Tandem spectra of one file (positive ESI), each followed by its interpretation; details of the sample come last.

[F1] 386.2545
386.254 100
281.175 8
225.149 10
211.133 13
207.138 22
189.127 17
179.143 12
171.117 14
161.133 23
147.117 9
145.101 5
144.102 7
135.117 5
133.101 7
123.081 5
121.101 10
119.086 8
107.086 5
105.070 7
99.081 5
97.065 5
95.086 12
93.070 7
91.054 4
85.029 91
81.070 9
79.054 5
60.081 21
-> Fragments are those of a acylcarnitine. Mass fits CAR 13:2;O2, C20H35NO6, as [M+H]+. Elutes at 3.4 min.
Peak formulas, by exact mass: 386.254 = precursor; 281.175 = C16H25O4+; 225.149 = C13H21O3+; 211.133 = C12H19O3+; 207.138 = C13H19O2+; 189.127 = C13H17O+; 179.143 = C12H19O+; 171.117 = C13H15+; 161.133 = C12H17+; 147.117 = C11H15+; 145.101 = C11H13+; 144.102 = C7H14NO2+; 135.117 = C10H15+; 133.101 = C10H13+; 123.081 = C8H11O+; 121.101 = C9H13+; 119.086 = C9H11+; 107.086 = C8H11+; 105.070 = C8H9+; 99.081 = C6H11O+; 97.065 = C6H9O+; 95.086 = C7H11+; 93.070 = C7H9+; 91.054 = C7H7+; 85.029 = C4H5O2+; 81.070 = C6H9+; 79.054 = C6H7+; 60.081 = C3H10N+

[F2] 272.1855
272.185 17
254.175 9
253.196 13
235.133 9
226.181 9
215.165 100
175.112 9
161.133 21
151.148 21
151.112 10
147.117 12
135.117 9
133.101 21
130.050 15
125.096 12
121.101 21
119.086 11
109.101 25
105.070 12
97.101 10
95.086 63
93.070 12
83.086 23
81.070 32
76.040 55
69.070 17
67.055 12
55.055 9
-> Likely formula C14H25NO4 ([M+H]+, ion C14H26NO4+). Class: Carboxylic acids and derivatives. Confidence 0.93. Elutes at 3.4 min.
Peak formulas, by exact mass: 272.185 = precursor; 254.175 = C14H24NO3+; 226.181 = C13H24NO2+; 215.165 = C12H23O3+; 175.112 = C12H15O+; 161.133 = C12H17+; 151.148 = C11H19+; 151.112 = C10H15O+; 147.117 = C11H15+; 135.117 = C10H15+; 133.101 = C10H13+; 130.050 = C5H8NO3+; 125.096 = C8H13O+; 121.101 = C9H13+; 119.086 = C9H11+; 109.101 = C8H13+; 105.070 = C8H9+; 97.101 = C7H13+; 95.086 = C7H11+; 93.070 = C7H9+; 83.086 = C6H11+; 81.070 = C6H9+; 76.040 = C2H6NO2+; 69.070 = C5H9+; 67.055 = C5H7+; 55.055 = C4H7+

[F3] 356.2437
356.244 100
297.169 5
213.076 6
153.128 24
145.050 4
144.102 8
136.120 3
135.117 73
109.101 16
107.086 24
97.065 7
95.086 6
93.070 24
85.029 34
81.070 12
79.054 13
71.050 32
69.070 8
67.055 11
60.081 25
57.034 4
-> CAR 12:2;O, C19H33NO5, [M+H]+; acylcarnitine by its class-specific fragments. Elutes at 3.5 min.
Peak formulas, by exact mass: 356.244 = precursor; 297.169 = C16H25O5+; 213.076 = C10H13O5+; 153.128 = C10H17O+; 145.050 = C6H9O4+; 144.102 = C7H14NO2+; 135.117 = C10H15+; 109.101 = C8H13+; 107.086 = C8H11+; 97.065 = C6H9O+; 95.086 = C7H11+; 93.070 = C7H9+; 85.029 = C4H5O2+; 81.070 = C6H9+; 79.054 = C6H7+; 71.050 = C4H7O+; 69.070 = C5H9+; 67.055 = C5H7+; 60.081 = C3H10N+; 57.034 = C3H5O+

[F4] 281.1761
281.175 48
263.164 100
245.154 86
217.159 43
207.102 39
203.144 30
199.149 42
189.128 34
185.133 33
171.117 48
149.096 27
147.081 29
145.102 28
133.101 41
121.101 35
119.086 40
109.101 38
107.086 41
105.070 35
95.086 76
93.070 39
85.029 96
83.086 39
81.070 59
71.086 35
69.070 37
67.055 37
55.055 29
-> Composition C16H25O4+; not identified further. Confidence 1.00. Elutes at 3.5 min.
Peak formulas, by exact mass: 281.175 = precursor; 263.164 = C16H23O3+; 245.154 = C16H21O2+; 217.159 = C15H21O+; 207.102 = C12H15O3+; 203.144 = C14H19O+; 199.149 = C15H19+; 189.128 = C13H17O+; 185.133 = C14H17+; 171.117 = C13H15+; 149.096 = C10H13O+; 147.081 = C10H11O+; 145.102 = C11H13+; 133.101 = C10H13+; 121.101 = C9H13+; 119.086 = C9H11+; 109.101 = C8H13+; 107.086 = C8H11+; 105.070 = C8H9+; 95.086 = C7H11+; 93.070 = C7H9+; 85.029 = C4H5O2+; 83.086 = C6H11+; 81.070 = C6H9+; 71.086 = C5H11+; 69.070 = C5H9+; 67.055 = C5H7+; 55.055 = C4H7+

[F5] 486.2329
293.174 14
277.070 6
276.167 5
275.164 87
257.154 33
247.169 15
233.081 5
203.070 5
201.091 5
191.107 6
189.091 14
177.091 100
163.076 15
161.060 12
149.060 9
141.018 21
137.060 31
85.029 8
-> Likely formula C23H32O10 ([M+NH4]+, ion C23H36NO10+). Confidence 0.98. Elutes at 3.5 min.
Peak formulas, by exact mass: 293.174 = C17H25O4+; 275.164 = C17H23O3+; 257.154 = C17H21O2+; 247.169 = C16H23O2+; 233.081 = C13H13O4+; 203.070 = C12H11O3+; 201.091 = C13H13O2+; 191.107 = C12H15O2+; 189.091 = C12H13O2+; 177.091 = C11H13O2+; 163.076 = C10H11O2+; 161.060 = C10H9O2+; 149.060 = C9H9O2+; 141.018 = C6H5O4+; 137.060 = C8H9O2+; 85.029 = C4H5O2+

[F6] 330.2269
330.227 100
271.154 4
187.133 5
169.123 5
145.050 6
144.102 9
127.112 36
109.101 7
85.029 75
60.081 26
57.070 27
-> acylcarnitine; CAR 10:1;O; C17H31NO5; [M+H]+. Elutes at 3.5 min.
Peak formulas, by exact mass: 330.227 = precursor; 271.154 = C14H23O5+; 187.133 = C10H19O3+; 169.123 = C10H17O2+; 145.050 = C6H9O4+; 144.102 = C7H14NO2+; 127.112 = C8H15O+; 109.101 = C8H13+; 85.029 = C4H5O2+; 60.081 = C3H10N+; 57.070 = C4H9+

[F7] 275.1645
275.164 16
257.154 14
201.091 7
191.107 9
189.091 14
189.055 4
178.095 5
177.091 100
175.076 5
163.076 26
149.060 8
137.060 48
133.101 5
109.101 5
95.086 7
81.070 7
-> Composition C17H23O3+; not identified further. Confidence 1.00. Elutes at 3.5 min.
Peak formulas, by exact mass: 275.164 = precursor; 257.154 = C17H21O2+; 201.091 = C13H13O2+; 191.107 = C12H15O2+; 189.091 = C12H13O2+; 189.055 = C11H9O3+; 177.091 = C11H13O2+; 175.076 = C11H11O2+; 163.076 = C10H11O2+; 149.060 = C9H9O2+; 137.060 = C8H9O2+; 133.101 = C10H13+; 109.101 = C8H13+; 95.086 = C7H11+; 81.070 = C6H9+

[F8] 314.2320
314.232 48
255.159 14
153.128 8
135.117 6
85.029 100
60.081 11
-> [M]+ of CAR 10:1, C17H32NO4; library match, given at the level the spectrum supports. Compound class: acylcarnitine. Elutes at 3.6 min.
Peak formulas, by exact mass: 314.232 = precursor; 255.159 = C14H23O4+; 153.128 = C10H17O+; 135.117 = C10H15+; 85.029 = C4H5O2+; 60.081 = C3H10N+

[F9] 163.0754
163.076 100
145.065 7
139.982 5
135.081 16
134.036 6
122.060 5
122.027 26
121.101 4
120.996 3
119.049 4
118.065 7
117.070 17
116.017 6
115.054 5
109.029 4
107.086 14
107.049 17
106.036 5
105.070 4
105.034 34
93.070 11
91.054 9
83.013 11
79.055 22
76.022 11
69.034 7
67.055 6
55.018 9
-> Composition C10H11O2+; not identified further. Confidence 1.00. Elutes at 3.6 min.
Peak formulas, by exact mass: 163.076 = precursor; 145.065 = C10H9O+; 135.081 = C9H11O+; 134.036 = C8H6O2+•; 119.049 = C8H7O+; 117.070 = C9H9+; 115.054 = C9H7+; 109.029 = C6H5O2+; 107.086 = C8H11+; 107.049 = C7H7O+; 105.070 = C8H9+; 105.034 = C7H5O+; 93.070 = C7H9+; 91.054 = C7H7+; 83.013 = C4H3O2+; 79.055 = C6H7+; 69.034 = C4H5O+; 67.055 = C5H7+; 55.018 = C3H3O+

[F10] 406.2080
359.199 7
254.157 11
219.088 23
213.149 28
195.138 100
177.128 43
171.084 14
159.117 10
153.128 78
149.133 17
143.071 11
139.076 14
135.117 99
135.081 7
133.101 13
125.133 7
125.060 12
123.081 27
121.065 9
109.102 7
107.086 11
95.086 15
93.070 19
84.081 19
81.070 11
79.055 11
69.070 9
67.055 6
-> Likely formula C18H28O9 ([M+NH4]+, ion C18H32NO9+). Confidence 0.98. Elutes at 3.6 min.
Peak formulas, by exact mass: 219.088 = C9H15O6+; 213.149 = C12H21O3+; 195.138 = C12H19O2+; 177.128 = C12H17O+; 159.117 = C12H15+; 153.128 = C10H17O+; 149.133 = C11H17+; 143.071 = C7H11O3+; 139.076 = C8H11O2+; 135.117 = C10H15+; 135.081 = C9H11O+; 133.101 = C10H13+; 125.133 = C9H17+; 125.060 = C7H9O2+; 123.081 = C8H11O+; 121.065 = C8H9O+; 109.102 = C8H13+; 107.086 = C8H11+; 95.086 = C7H11+; 93.070 = C7H9+; 81.070 = C6H9+; 79.055 = C6H7+; 69.070 = C5H9+; 67.055 = C5H7+

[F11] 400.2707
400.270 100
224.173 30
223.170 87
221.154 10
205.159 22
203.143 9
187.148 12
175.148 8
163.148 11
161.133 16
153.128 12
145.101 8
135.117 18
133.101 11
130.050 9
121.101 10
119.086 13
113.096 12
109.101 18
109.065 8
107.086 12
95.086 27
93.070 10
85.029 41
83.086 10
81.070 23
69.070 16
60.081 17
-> [M+H]+ of CAR 14:2;O2, C21H37NO6 (rule-based lipid annotation). The places of the oxygens and of any double bond are not determined. Elutes at 3.6 min.
Peak formulas, by exact mass: 400.270 = precursor; 223.170 = C14H23O2+; 221.154 = C14H21O2+; 205.159 = C14H21O+; 203.143 = C14H19O+; 187.148 = C14H19+; 175.148 = C13H19+; 163.148 = C12H19+; 161.133 = C12H17+; 153.128 = C10H17O+; 145.101 = C11H13+; 135.117 = C10H15+; 133.101 = C10H13+; 130.050 = C5H8NO3+; 121.101 = C9H13+; 119.086 = C9H11+; 113.096 = C7H13O+; 109.101 = C8H13+; 109.065 = C7H9O+; 107.086 = C8H11+; 95.086 = C7H11+; 93.070 = C7H9+; 85.029 = C4H5O2+; 83.086 = C6H11+; 81.070 = C6H9+; 69.070 = C5H9+; 60.081 = C3H10N+

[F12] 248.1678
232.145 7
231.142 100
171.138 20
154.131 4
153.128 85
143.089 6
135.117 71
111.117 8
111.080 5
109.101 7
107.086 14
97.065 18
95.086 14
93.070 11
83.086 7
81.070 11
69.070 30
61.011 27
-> Composition C12H26NO2S+; not identified further. Confidence 0.98. Elutes at 3.6 min.
Peak formulas, by exact mass: 231.142 = C12H23O2S+; 171.138 = C10H19O2+; 153.128 = C10H17O+; 143.089 = C8H15S+; 135.117 = C10H15+; 111.117 = C8H15+; 111.080 = C7H11O+; 109.101 = C8H13+; 107.086 = C8H11+; 97.065 = C6H9O+; 95.086 = C7H11+; 93.070 = C7H9+; 83.086 = C6H11+; 81.070 = C6H9+; 69.070 = C5H9+; 61.011 = C2H5S+

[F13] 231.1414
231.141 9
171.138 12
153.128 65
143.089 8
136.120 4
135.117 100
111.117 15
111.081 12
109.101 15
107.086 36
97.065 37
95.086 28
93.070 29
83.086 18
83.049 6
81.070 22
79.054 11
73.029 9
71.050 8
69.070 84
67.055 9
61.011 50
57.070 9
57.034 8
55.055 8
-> Composition C12H23O2S+; not identified further. Confidence 0.99. Elutes at 3.6 min.
Peak formulas, by exact mass: 231.141 = precursor; 171.138 = C10H19O2+; 153.128 = C10H17O+; 143.089 = C8H15S+; 135.117 = C10H15+; 111.117 = C8H15+; 111.081 = C7H11O+; 109.101 = C8H13+; 107.086 = C8H11+; 97.065 = C6H9O+; 95.086 = C7H11+; 93.070 = C7H9+; 83.086 = C6H11+; 83.049 = C5H7O+; 81.070 = C6H9+; 79.054 = C6H7+; 73.029 = C3H5O2+; 71.050 = C4H7O+; 69.070 = C5H9+; 67.055 = C5H7+; 61.011 = C2H5S+; 57.070 = C4H9+; 57.034 = C3H5O+; 55.055 = C4H7+

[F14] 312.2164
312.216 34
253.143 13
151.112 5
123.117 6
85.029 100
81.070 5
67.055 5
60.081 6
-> Fragments are those of a acylcarnitine. Mass fits CAR 10:2, C17H29NO4, as [M+H]+. Elutes at 3.6 min.
Peak formulas, by exact mass: 312.216 = precursor; 253.143 = C14H21O4+; 151.112 = C10H15O+; 123.117 = C9H15+; 85.029 = C4H5O2+; 81.070 = C6H9+; 67.055 = C5H7+; 60.081 = C3H10N+

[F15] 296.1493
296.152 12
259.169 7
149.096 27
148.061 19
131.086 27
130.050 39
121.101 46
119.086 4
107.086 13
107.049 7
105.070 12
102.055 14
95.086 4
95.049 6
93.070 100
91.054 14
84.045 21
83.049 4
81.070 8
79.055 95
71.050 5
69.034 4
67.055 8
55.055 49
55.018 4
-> Likely formula C15H21NO5 ([M+H]+, ion C15H22NO5+). Class: Carboxylic acids and derivatives. Confidence 0.91. Elutes at 3.6 min.
Peak formulas, by exact mass: 296.152 = precursor; 149.096 = C10H13O+; 148.061 = C5H10NO4+; 131.086 = C10H11+; 130.050 = C5H8NO3+; 121.101 = C9H13+; 119.086 = C9H11+; 107.086 = C8H11+; 107.049 = C7H7O+; 105.070 = C8H9+; 102.055 = C4H8NO2+; 95.086 = C7H11+; 95.049 = C6H7O+; 93.070 = C7H9+; 91.054 = C7H7+; 84.045 = C4H6NO+; 83.049 = C5H7O+; 81.070 = C6H9+; 79.055 = C6H7+; 71.050 = C4H7O+; 69.034 = C4H5O+; 67.055 = C5H7+; 55.055 = C4H7+; 55.018 = C3H3O+

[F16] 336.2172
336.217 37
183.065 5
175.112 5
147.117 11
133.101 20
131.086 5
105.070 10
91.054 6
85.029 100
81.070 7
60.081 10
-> Composition C19H30NO4+; not identified further. Confidence 1.00. Elutes at 3.6 min.
Peak formulas, by exact mass: 336.217 = precursor; 183.065 = C9H11O4+; 175.112 = C12H15O+; 147.117 = C11H15+; 133.101 = C10H13+; 131.086 = C10H11+; 105.070 = C8H9+; 91.054 = C7H7+; 85.029 = C4H5O2+; 81.070 = C6H9+; 60.081 = C3H10N+

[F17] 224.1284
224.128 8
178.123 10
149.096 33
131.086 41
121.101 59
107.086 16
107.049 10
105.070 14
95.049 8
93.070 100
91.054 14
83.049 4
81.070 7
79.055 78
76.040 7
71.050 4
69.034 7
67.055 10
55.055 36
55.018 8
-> Composition C12H18NO3+; not identified further. Class: Carboxylic acids and derivatives. Confidence 1.00. Elutes at 3.6 min.
Peak formulas, by exact mass: 224.128 = precursor; 178.123 = C11H16NO+; 149.096 = C10H13O+; 131.086 = C10H11+; 121.101 = C9H13+; 107.086 = C8H11+; 107.049 = C7H7O+; 105.070 = C8H9+; 95.049 = C6H7O+; 93.070 = C7H9+; 91.054 = C7H7+; 83.049 = C5H7O+; 81.070 = C6H9+; 79.055 = C6H7+; 76.040 = C2H6NO2+; 71.050 = C4H7O+; 69.034 = C4H5O+; 67.055 = C5H7+; 55.055 = C4H7+; 55.018 = C3H3O+

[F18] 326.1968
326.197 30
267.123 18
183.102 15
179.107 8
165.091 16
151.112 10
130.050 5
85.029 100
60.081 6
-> Level 3: CAR 10:3;O | C17H27NO5 | [M+H]+. Elutes at 3.6 min.
Peak formulas, by exact mass: 326.197 = precursor; 267.123 = C14H19O5+; 183.102 = C10H15O3+; 179.107 = C11H15O2+; 165.091 = C10H13O2+; 151.112 = C10H15O+; 130.050 = C5H8NO3+; 85.029 = C4H5O2+; 60.081 = C3H10N+

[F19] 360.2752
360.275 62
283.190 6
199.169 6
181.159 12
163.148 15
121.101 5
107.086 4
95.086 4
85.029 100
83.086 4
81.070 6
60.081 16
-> Lipid: CAR 12:0;O (C19H37NO5, [M+H]+). Elutes at 3.7 min.
Peak formulas, by exact mass: 360.275 = precursor; 283.190 = C16H27O4+; 199.169 = C12H23O2+; 181.159 = C12H21O+; 163.148 = C12H19+; 121.101 = C9H13+; 107.086 = C8H11+; 95.086 = C7H11+; 85.029 = C4H5O2+; 83.086 = C6H11+; 81.070 = C6H9+; 60.081 = C3H10N+

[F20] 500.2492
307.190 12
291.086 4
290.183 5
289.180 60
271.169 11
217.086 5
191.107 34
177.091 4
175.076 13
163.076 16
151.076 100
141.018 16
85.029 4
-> Likely formula C24H34O10 ([M+NH4]+, ion C24H38NO10+). Confidence 0.99. Elutes at 3.7 min.
Peak formulas, by exact mass: 307.190 = C18H27O4+; 289.180 = C18H25O3+; 271.169 = C18H23O2+; 217.086 = C13H13O3+; 191.107 = C12H15O2+; 177.091 = C11H13O2+; 175.076 = C11H11O2+; 163.076 = C10H11O2+; 151.076 = C9H11O2+; 141.018 = C6H5O4+; 85.029 = C4H5O2+

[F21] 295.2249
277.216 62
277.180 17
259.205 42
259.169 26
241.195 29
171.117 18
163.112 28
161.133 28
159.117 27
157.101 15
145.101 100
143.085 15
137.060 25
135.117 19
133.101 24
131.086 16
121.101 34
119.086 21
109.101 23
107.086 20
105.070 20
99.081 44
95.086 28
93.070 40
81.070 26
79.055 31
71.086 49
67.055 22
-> Composition C18H31O3+; not identified further. Confidence 1.00. Elutes at 3.7 min.
Peak formulas, by exact mass: 277.216 = C18H29O2+; 259.205 = C18H27O+; 241.195 = C18H25+; 163.112 = C11H15O+; 161.133 = C12H17+; 159.117 = C12H15+; 157.101 = C12H13+; 145.101 = C11H13+; 143.085 = C11H11+; 137.060 = C8H9O2+; 135.117 = C10H15+; 133.101 = C10H13+; 131.086 = C10H11+; 121.101 = C9H13+; 119.086 = C9H11+; 109.101 = C8H13+; 107.086 = C8H11+; 105.070 = C8H9+; 99.081 = C6H11O+; 95.086 = C7H11+; 93.070 = C7H9+; 81.070 = C6H9+; 79.055 = C6H7+; 71.086 = C5H11+; 67.055 = C5H7+

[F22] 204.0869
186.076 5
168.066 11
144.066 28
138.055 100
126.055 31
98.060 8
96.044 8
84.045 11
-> Composition C8H14NO5+; not identified further. Class: Organooxygen compounds. Confidence 1.00. Elutes at 3.7 min.
Peak formulas, by exact mass: 186.076 = C8H12NO4+; 168.066 = C8H10NO3+; 144.066 = C6H10NO3+; 138.055 = C7H8NO2+; 126.055 = C6H8NO2+; 98.060 = C5H8NO+; 96.044 = C5H6NO+; 84.045 = C4H6NO+

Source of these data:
Species: Homo sapiens
Acquired on: Q Exactive
Method: C18 positive ESI, Q Exactive
Material: urine
Extract: methanol
Clinical group: healthy
Title: Amerindians UrbanizationGradient
